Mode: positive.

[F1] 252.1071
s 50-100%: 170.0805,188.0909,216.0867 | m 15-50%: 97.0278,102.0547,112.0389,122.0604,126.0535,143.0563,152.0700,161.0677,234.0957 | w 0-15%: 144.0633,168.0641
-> C9H18NO7+; most likely C9H17NO7 as [M+H]+. No structure assigned. Class: Carboxylic acids and derivatives. (p = 0.95). RT = 16 s.
Candidates for C9H17NO7 [M+H]+, with the chance of each: N-(1-Deoxy-1-fructosyl)alanine, CC(NCC1(O)OC(CO)C(O)C1O)C(=O)O (0.17); N-(1-deoxy-fructopyranos-1-yl)-alanine betaine, CC(NCC1(O)OCC(O)C(O)C1O)C(=O)O (0.11); CC(NCC(=O)C(O)C(O)C(O)CO)C(=O)O (0.06); CC(NC(C=O)C(O)C(O)C(O)CO)C(=O)O (0.04); CC(NC1(CO)OCC(O)C(O)C1O)C(=O)O (0.04); something else (0.58)

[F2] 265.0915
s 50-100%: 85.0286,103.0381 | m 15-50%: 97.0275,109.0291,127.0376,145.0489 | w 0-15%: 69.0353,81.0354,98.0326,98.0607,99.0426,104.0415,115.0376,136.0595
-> Composition C10H17O8+; not identified further. (p = 0.92). RT = 19 s.
Candidates for C10H16O8 [M+H]+, with the chance of each: Kinsenoside, O=C1CC(OC2OC(CO)C(O)C(O)C2O)CO1 (0.44); something else (0.56)

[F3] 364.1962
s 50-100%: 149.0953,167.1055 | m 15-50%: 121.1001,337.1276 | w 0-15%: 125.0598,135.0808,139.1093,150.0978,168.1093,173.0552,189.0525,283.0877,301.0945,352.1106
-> C16H30NO8+; most likely C16H26O8 as [M+NH4]+. No structure assigned. (p = 0.94). RT = 66 s.
Candidates for C16H26O8 [M+NH4]+, with the chance of each: Rehmapicroside, CC1=C(C(=O)O)C(C)(C)CCC1OC1OC(CO)C(O)C(O)C1O (0.13); CC(=CCO)CCC=C(C)C(=O)OC1OC(CO)C(O)C(O)C1O (0.06); CC1=C(C=O)C(C)(C)CC(O)C1OC1OC(CO)C(O)C(O)C1O (0.04); something else (0.77)

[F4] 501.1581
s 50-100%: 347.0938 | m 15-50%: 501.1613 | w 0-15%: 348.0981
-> Composition C20H30NaO13+; not identified further. (p = 0.94). RT = 93 s.
Candidates for C20H30O13 [M+Na]+, with the chance of each: COc1cc(OC)cc(OC2OC(COC3OC(CO)C(O)C(O)C3O)C(O)C(O)C2O)c1 (0.12); COc1cc(CO)ccc1OC1OC(COC2OC(CO)C(O)C(O)C2O)C(O)C(O)C1O (0.04); COc1cc(CO)ccc1OC1OC(CO)C(OC2OC(CO)C(O)C(O)C2O)C(O)C1O (0.04); something else (0.80)

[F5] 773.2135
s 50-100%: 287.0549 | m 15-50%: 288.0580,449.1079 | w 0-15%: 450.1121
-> Composition C33H41O21+; not identified further. Class: Flavonoids. (p = 1.00). RT = 175 s

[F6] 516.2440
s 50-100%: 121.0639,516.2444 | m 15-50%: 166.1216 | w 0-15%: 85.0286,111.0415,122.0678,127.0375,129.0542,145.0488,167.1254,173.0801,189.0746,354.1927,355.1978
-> Composition C24H38NO11+; not identified further. (p = 0.91). RT = 191 s

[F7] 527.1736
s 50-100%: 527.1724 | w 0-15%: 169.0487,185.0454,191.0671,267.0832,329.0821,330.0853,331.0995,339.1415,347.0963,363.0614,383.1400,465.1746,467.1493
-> C22H32NaO13+; most likely C22H32O13 as [M+Na]+. No structure assigned. (p = 0.93). RT = 212 s

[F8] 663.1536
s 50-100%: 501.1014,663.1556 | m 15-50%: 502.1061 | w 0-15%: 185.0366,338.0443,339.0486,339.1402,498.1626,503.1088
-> Formula C22H34N2O19S ([M+H]+), rings plus double bonds: 7. No structure assigned. RT = 217 s

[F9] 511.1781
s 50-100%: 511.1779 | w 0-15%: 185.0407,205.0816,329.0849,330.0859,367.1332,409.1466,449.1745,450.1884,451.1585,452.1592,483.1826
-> C22H32NaO12+; most likely C22H32O12 as [M+Na]+. No structure assigned. Class: Saccharolipids. (p = 0.98). RT = 226 s

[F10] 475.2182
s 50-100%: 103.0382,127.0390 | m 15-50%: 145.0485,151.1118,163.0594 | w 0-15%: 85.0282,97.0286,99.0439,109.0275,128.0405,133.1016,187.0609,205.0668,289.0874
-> Composition C22H35O11+; not identified further. Class: Saccharolipids. (p = 0.99). RT = 239 s

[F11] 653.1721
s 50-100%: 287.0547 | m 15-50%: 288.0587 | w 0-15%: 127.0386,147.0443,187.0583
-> Composition C29H33O17+; not identified further. Class: Flavonoids. (p = 1.00). RT = 241 s

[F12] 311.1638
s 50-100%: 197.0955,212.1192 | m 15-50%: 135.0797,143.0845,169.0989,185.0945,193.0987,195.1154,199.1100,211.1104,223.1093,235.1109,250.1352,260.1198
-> Composition C20H23O3+; not identified further. (p = 1.00). RT = 266 s

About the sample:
Source given for the study: food metagenome
Instrument: maXis
Material: food and beverage
Extract: ethanol
Method: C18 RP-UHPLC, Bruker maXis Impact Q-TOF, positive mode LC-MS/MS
Title: Global Foodomics dataset 3500
